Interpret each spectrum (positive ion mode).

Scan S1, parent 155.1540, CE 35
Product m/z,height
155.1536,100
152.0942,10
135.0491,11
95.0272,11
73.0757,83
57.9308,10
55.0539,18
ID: The ion is C9H19N2+. Estimated probability 0.94. Elutes at 166 s.
Assigned peaks: 155.1536: C9H19N2+ precursor | 73.0757: C3H9N2+ (C6H10 lost) | 55.0539: C4H7+
Chance of each structure for C9H18N2 [M+H]+: N-cyclohexyl-N-methylethanimidamide, CC(=N)N(C)C1CCCCC1: 9% | 3-ethyl-1,4,4-trimethyl-5-methylideneimidazolidine, C=C1N(C)CN(CC)C1(C)C: 3% | other: 88%

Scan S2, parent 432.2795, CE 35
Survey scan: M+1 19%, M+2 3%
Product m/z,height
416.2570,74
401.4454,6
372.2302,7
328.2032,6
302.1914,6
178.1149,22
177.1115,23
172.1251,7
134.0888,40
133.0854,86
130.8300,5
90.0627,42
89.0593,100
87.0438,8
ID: [M+NH4]+ of C18H38O10: Nonaethylene glycol, OCCOCCOCCOCCOCCOCCOCCOCCOCCO, or an isomer much like it. Likely class: Organooxygen compounds. Estimated probability 0.92. Elutes at 160 s.
Assigned peaks: 177.1115: C8H17O4+ | 133.0854: C6H13O3+ | 89.0593: C4H9O2+ | 87.0438: C4H7O2+
Chance of each structure for C18H38O10 [M+NH4]+: Nonaethylene glycol, OCCOCCOCCOCCOCCOCCOCCOCCOCCO: 43% | other: 57%

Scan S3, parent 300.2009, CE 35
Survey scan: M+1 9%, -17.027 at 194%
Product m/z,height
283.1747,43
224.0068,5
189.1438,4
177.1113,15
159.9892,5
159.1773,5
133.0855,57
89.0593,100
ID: C12H26O7, seen as [M+NH4]+; assigned to Hexaethylene glycol, OCCOCCOCCOCCOCCOCCO. Likely class: Organooxygen compounds. Estimated probability 0.93. Elutes at 160 s.
Assigned peaks: 283.1747: C12H27O7+ (NH3 lost) | 133.0855: C6H13O3+ | 89.0593: C4H9O2+
Chance of each structure for C12H26O7 [M+NH4]+: Hexaethylene glycol, OCCOCCOCCOCCOCCOCCO: 93% | other: 7%

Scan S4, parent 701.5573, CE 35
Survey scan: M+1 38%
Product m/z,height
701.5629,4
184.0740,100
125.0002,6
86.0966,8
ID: Lipid SM 34:2;O2 (C39H77N2O6P, [M+H]+); chains and positions are not fixed. Estimated probability 0.97. Elutes at 185 s.
Assigned peaks: 701.5629: C39H78N2O6P+ precursor | 184.0740: C12H10NO+ | 125.0002: C2H6O4P+ | 86.0966: C5H12N+

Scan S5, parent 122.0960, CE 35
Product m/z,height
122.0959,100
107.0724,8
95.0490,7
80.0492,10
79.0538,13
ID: C8H12N+; most likely C8H11N as [M+H]+. No structure assigned. Estimated probability 0.94. Elutes at 193 s.
Assigned peaks: 122.0959: C8H12N+ precursor | 107.0724: C7H9N+• | 80.0492: C5H6N+ (C3H6 lost) | 79.0538: C6H7+ (C2H5N lost)
Chance of each structure for C8H11N [M+H]+: N,N-Dimethylaniline, CN(C)c1ccccc1: 8% | 3,4-Dimethylaniline, Cc1ccc(N)cc1C: 6% | other: 86%

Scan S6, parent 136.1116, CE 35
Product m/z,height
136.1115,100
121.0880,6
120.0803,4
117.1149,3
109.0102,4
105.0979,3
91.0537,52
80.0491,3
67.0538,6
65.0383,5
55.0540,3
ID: The ion is C9H14N+. Likely class: Benzene and substituted derivatives. Estimated probability 1.00. Elutes at 187 s.
Assigned peaks: 136.1115: C9H14N+ precursor | 121.0880: C8H11N+• | 120.0803: C8H10N+ (CH4 lost) | 91.0537: C7H7+ (C2H7N lost) | 80.0491: C5H6N+ (C4H8 lost) | 67.0538: C5H7+ (C4H7N lost) | 65.0383: C5H5+ (C4H9N lost) | 55.0540: C4H7+ (C5H7N lost)

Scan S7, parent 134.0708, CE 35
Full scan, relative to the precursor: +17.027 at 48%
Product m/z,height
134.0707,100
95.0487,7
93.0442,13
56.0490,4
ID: The ion is C7H8N3+. Estimated probability 0.99. Elutes at 182 s.
Assigned peaks: 134.0707: C7H8N3+ precursor | 93.0442: C5H5N2+ (C2H3N lost) | 56.0490: C3H6N+ (C4H2N2 lost)

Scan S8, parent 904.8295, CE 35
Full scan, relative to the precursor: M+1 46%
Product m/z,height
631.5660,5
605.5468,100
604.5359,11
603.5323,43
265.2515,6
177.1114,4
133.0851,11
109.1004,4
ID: Lipid: TG 54:2 (C57H106O6, [M+NH4]+). Elutes at 177 s.
Assigned peaks: 631.5660: C41H75O4+ | 605.5468: C39H73O4+ | 603.5323: C39H71O4+ | 265.2515: C18H33O+ | 109.1004: C8H13+

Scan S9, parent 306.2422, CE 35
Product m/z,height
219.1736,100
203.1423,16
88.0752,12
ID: The ion is C19H32NO2+. Likely class: Benzene and substituted derivatives. Estimated probability 1.00. Elutes at 159 s.
Assigned peaks: 219.1736: C15H23O+ (C4H9NO lost) | 203.1423: C14H19O+ | 88.0752: C4H10NO+

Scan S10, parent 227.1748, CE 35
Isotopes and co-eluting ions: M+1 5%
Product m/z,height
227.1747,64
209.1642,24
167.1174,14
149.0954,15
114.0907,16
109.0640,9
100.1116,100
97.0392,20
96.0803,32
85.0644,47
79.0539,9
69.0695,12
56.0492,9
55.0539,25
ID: The ion is C12H23N2O2+. Estimated probability 0.99. Elutes at 168 s.
Assigned peaks: 227.1747: C12H23N2O2+ precursor | 209.1642: C12H21N2O+ (H2O lost) | 167.1174: C9H15N2O+ (C3H8O lost) | 149.0954: C10H13O+ (C2H10N2O lost) | 114.0907: C6H12NO+ | 109.0640: C7H9O+ | 100.1116: C6H14N+ | 97.0392: C4H5N2O+ | 96.0803: C6H10N+ | 85.0644: C5H9O+ | 79.0539: C6H7+ | 69.0695: C5H9+ | 56.0492: C3H6N+ | 55.0539: C4H7+

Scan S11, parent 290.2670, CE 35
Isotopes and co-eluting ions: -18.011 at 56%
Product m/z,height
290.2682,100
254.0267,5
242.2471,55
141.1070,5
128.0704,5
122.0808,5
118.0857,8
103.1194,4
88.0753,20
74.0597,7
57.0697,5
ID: The ion is C16H36NO3+. Likely class: Organonitrogen compounds. Estimated probability 0.99. Elutes at 159 s.
Assigned peaks: 290.2682: C16H36NO3+ precursor | 242.2471: C15H32NO+ (CH4O2 lost) | 122.0808: C4H12NO3+ | 118.0857: C5H12NO2+ | 88.0753: C4H10NO+ | 74.0597: C3H8NO+ | 57.0697: C4H9+
Chance of each structure for C16H35NO3 [M+H]+: N,N-bis(2-hydroxyethyl)dodecan-1-amine oxide, CCCCCCCCCCCC[N+]([O-])(CCO)CCO: 52% | other: 48%

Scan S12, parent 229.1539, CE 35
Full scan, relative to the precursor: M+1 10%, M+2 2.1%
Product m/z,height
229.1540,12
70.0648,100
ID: The ion is C11H21N2O3+. Likely class: Carboxylic acids and derivatives. Estimated probability 0.95. Elutes at 196 s.
Assigned peaks: 229.1540: C11H21N2O3+ precursor | 70.0648: C4H8N+
Chance of each structure for C11H20N2O3 [M+H]+: Pro-ile, CCC(C)C(NC(=O)C1CCCN1)C(=O)O: 25% | other: 75%

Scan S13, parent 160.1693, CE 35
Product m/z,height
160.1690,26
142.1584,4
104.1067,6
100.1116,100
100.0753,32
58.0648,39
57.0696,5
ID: C9H22NO+; most likely C9H21NO as [M+H]+. No structure assigned. Estimated probability 0.98. Elutes at 159 s.
Assigned peaks: 160.1690: C9H22NO+ precursor | 142.1584: C9H20N+ (H2O lost) | 104.1067: C5H14NO+ (C4H8 lost) | 100.1116: C6H14N+ (C3H8O lost) | 58.0648: C3H8N+ | 57.0696: C4H9+
Chance of each structure for C9H21NO [M+H]+: 4-[butyl(methyl)amino]butan-2-ol, CCCCN(C)CCC(C)O (in silico): 15% | other: 85%

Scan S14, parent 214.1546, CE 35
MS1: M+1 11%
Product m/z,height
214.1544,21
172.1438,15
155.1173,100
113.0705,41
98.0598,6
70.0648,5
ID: The ion is C10H20N3O2+. Estimated probability 1.00. Elutes at 193 s.
Assigned peaks: 214.1544: C10H20N3O2+ precursor | 172.1438: C8H18N3O+ (C2H2O lost) | 155.1173: C8H15N2O+ (C2H5NO lost) | 113.0705: C5H9N2O+ | 98.0598: C5H8NO+ | 70.0648: C4H8N+

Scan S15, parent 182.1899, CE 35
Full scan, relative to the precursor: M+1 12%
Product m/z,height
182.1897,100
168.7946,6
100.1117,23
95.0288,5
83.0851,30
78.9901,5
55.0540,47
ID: The ion is C12H24N+. Likely class: Organonitrogen compounds. Estimated probability 1.00. Elutes at 164 s.
Assigned peaks: 182.1897: C12H24N+ precursor | 100.1117: C6H14N+ (C6H10 lost) | 83.0851: C6H11+ (C6H13N lost) | 55.0540: C4H7+

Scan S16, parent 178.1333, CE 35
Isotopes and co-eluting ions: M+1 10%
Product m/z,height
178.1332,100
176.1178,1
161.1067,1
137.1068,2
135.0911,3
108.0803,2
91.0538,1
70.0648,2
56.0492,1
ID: The ion is C10H16N3+. Estimated probability 1.00. Elutes at 199 s.
Assigned peaks: 178.1332: C10H16N3+ precursor | 161.1067: C10H13N2+ (NH3 lost) | 137.1068: C8H13N2+ (C2H3N lost) | 135.0911: C8H11N2+ (C2H5N lost) | 108.0803: C7H10N+ (C3H6N2 lost) | 91.0538: C7H7+ (C3H9N3 lost) | 70.0648: C4H8N+ | 56.0492: C3H6N+

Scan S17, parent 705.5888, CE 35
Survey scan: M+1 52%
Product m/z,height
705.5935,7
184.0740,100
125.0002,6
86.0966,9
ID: The ion is C39H82N2O6P+. Likely class: Sphingolipids. Estimated probability 1.00. Elutes at 176 s.
Assigned peaks: 705.5935: C39H82N2O6P+ precursor | 184.0740: C12H10NO+ | 125.0002: C2H6O4P+ | 86.0966: C5H12N+

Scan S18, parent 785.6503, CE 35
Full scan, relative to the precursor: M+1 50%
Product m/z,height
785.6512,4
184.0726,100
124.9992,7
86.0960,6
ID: Level 3: SM 40:2;O2 | C45H89N2O6P | [M+H]+. Only the total of carbons and double bonds is known. Elutes at 174 s.
Assigned peaks: 785.6512: C45H90N2O6P+ precursor | 184.0726: C5H15NO4P+ | 124.9992: C2H6O4P+ | 86.0960: C5H12N+

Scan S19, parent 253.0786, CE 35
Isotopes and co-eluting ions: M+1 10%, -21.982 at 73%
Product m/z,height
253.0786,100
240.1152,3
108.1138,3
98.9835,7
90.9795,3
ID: C9H14N2NaO5+; most likely C9H14N2O5 as [M+Na]+. No structure assigned. Likely class: Carboxylic acids and derivatives. This ion alone may not settle the call. Estimated probability 0.91. Elutes at 174 s.
Assigned peaks: 253.0786: C9H14N2NaO5+ precursor | 90.9795: C3NaO2+

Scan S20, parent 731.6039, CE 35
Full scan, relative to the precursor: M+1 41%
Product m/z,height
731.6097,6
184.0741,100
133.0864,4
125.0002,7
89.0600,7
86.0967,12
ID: The ion is C41H84N2O6P+. Estimated probability 1.00. Elutes at 180 s.
Assigned peaks: 731.6097: C41H84N2O6P+ precursor | 184.0741: C12H10NO+ | 125.0002: C2H6O4P+ | 86.0967: C5H12N+

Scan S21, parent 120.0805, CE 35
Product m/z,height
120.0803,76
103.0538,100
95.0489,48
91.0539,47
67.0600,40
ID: The ion is C8H10N+. May be an in-source fragment. Estimated probability 1.00. Elutes at 169 s.
Assigned peaks: 120.0803: C8H10N+ precursor | 103.0538: C8H7+ (NH3 lost) | 91.0539: C7H7+ (CH3N lost)

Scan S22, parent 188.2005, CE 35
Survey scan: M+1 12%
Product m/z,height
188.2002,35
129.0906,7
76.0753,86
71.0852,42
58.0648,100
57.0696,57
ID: C11H26NO+; most likely C11H25NO as [M+H]+. No structure assigned. Likely class: Organonitrogen compounds. Estimated probability 1.00. Elutes at 162 s.
Assigned peaks: 188.2002: C11H26NO+ precursor | 76.0753: C3H10NO+ | 71.0852: C5H11+ | 58.0648: C3H8N+ | 57.0696: C4H9+

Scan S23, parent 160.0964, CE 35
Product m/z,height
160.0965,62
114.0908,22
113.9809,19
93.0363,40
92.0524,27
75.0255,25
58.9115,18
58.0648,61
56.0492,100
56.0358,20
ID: The ion is C7H14NO3+. Estimated probability 0.97. Elutes at 178 s.
Assigned peaks: 160.0965: C7H14NO3+ precursor | 114.0908: C6H12NO+ (CH2O2 lost) | 58.0648: C3H8N+ | 56.0492: C3H6N+
Chance of each structure: Betonicine, C[N+]1(C)CC(O)CC1C(=O)O as [M]+: 10% | Betonicine, C[N+]1(C)CC(O)CC1C(=O)[O-] as [M+H]+: 9% | CN(C)CC(C)(C=O)C(=O)O as [M+H]+ (in silico): 3% | other: 78%

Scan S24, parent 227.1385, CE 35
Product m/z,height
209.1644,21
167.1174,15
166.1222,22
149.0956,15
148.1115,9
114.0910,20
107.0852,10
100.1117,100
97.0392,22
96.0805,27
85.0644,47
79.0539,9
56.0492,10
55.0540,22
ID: C11H19N2O3+; most likely C11H18N2O3 as [M+H]+. No structure assigned. Estimated probability 0.96. Elutes at 168 s.
Assigned peaks: 167.1174: C9H15N2O+ (C2H4O2 lost) | 166.1222: C10H16NO+ (CH3NO2 lost) | 149.0956: C10H13O+ (CH6N2O2 lost) | 148.1115: C10H14N+ (CH5NO3 lost) | 114.0910: C6H12NO+ | 107.0852: C8H11+ | 100.1117: C6H14N+ | 97.0392: C4H5N2O+ | 96.0805: C6H10N+ | 85.0644: C5H9O+ | 79.0539: C6H7+ | 56.0492: C3H6N+ | 55.0540: C4H7+

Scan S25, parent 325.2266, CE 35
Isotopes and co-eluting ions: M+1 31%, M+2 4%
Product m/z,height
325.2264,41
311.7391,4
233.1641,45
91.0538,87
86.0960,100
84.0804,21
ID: The ion is C21H29N2O+. Likely class: Carboxylic acids and derivatives. Estimated probability 1.00. Elutes at 159 s.
Assigned peaks: 325.2264: C21H29N2O+ precursor | 233.1641: C14H21N2O+ (C7H8 lost) | 91.0538: C7H7+ | 86.0960: C5H12N+ | 84.0804: C5H10N+

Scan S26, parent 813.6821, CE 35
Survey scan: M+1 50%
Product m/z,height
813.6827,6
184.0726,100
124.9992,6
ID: Lipid SM 42:2;O2 (C47H93N2O6P, [M+H]+); chains and positions are not fixed. Estimated probability 0.95. Elutes at 175 s.
Assigned peaks: 813.6827: C47H94N2O6P+ precursor | 184.0726: C5H15NO4P+ | 124.9992: C2H6O4P+

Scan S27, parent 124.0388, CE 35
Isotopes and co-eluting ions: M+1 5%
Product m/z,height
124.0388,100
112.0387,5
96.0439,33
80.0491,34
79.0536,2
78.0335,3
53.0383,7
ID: nicotinic acid, C6H5NO2, [M+H]+, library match (level 2). SMILES O=C(O)c1cccnc1 The isomer Isonicotinic acid (O=C(O)c1ccncc1) fits about as well. (Pyridines and derivatives). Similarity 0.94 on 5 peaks. Elutes at 176 s.
Assigned peaks: 124.0388: C6H6NO2+ precursor | 96.0439: C5H6NO+ (CO lost) | 80.0491: C5H6N+ (CO2 lost) | 78.0335: C5H4N+ (CH2O2 lost) | 53.0383: C4H5+ (C2HNO2 lost)

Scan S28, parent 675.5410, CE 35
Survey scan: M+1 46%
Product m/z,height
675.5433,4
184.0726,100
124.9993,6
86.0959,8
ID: C37H76N2O6P+; most likely C37H75N2O6P as [M+H]+. No structure assigned. Estimated probability 0.96. Elutes at 188 s.
Assigned peaks: 675.5433: C37H76N2O6P+ precursor | 184.0726: C5H15NO4P+ | 124.9993: C2H6O4P+ | 86.0959: C5H12N+

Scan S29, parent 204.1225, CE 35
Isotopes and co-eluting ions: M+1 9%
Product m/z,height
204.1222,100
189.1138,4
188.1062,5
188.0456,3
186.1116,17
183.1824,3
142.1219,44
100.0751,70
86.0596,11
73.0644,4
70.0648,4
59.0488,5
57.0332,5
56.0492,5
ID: The ion is C9H18NO4+. Estimated probability 1.00. Elutes at 173 s.
Assigned peaks: 204.1222: C9H18NO4+ precursor | 186.1116: C9H16NO3+ (H2O lost) | 142.1219: C8H16NO+ (CH2O3 lost) | 100.0751: C5H10NO+ | 86.0596: C4H8NO+ | 73.0644: C4H9O+ | 70.0648: C4H8N+ | 59.0488: C3H7O+ | 57.0332: C3H5O+ | 56.0492: C3H6N+

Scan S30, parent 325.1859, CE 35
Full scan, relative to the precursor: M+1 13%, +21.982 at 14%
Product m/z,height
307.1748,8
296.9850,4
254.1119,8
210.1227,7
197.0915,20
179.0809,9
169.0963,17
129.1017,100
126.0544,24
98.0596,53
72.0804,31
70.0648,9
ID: C15H25N4O4+; most likely C15H24N4O4 as [M+H]+. No structure assigned. Likely class: Carboxylic acids and derivatives. Estimated probability 0.94. Elutes at 186 s.
Assigned peaks: 307.1748: C15H23N4O3+ (H2O lost) | 254.1119: C11H16N3O4+ (C4H9N lost) | 210.1227: C10H16N3O2+ | 197.0915: C9H13N2O3+ | 179.0809: C9H11N2O2+ | 169.0963: C8H13N2O2+ | 129.1017: C6H13N2O+ | 126.0544: C6H8NO2+ | 98.0596: C5H8NO+ | 72.0804: C4H10N+ | 70.0648: C4H8N+
Chance of each structure for C15H24N4O4 [M+H]+: CC(NC(=O)C1CCCN1C=O)C(=O)NCC(=O)N1CCCC1 (in silico): 16% | other: 84%

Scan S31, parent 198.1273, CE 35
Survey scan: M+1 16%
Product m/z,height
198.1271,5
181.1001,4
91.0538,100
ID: The ion is C14H16N+. Estimated probability 1.00. Elutes at 165 s.
Assigned peaks: 198.1271: C14H16N+ precursor | 181.1001: C14H13+ (NH3 lost) | 91.0538: C7H7+

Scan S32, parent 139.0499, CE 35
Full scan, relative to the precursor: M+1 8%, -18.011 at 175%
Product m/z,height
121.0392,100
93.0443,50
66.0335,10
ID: C6H7N2O2+; most likely C6H6N2O2 as [M+H]+. No structure assigned. Estimated probability 1.00. Elutes at 170 s.
Assigned peaks: 121.0392: C6H5N2O+ (H2O lost) | 93.0443: C5H5N2+ (CH2O2 lost) | 66.0335: C4H4N+ (C2H3NO2 lost)
Chance of each structure for C6H6N2O2 [M+H]+: Urocanic acid, O=C(O)C=Cc1cnc[nH]1: 24% | 2-aminonicotinic acid, Nc1ncccc1C(=O)O: 9% | other: 67%

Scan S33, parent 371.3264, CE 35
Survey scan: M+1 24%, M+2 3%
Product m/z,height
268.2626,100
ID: The ion is C21H43N2O3+. Likely class: Carboxylic acids and derivatives. Estimated probability 1.00. Elutes at 184 s.
Assigned peaks: 268.2626: C17H34NO+

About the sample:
Sample origin: Homo sapiens
MS platform: Obitrap ID-X Tribrid
Study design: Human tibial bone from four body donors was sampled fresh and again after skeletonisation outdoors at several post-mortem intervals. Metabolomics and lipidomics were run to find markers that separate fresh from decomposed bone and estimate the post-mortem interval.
Sample: decomposition stage: Fresh; method: HILIC, positive ESI, metabolomics; time: 2-10 days (fresh, pre-placement); material: tibial bone; clinical group: deceased body donor
Data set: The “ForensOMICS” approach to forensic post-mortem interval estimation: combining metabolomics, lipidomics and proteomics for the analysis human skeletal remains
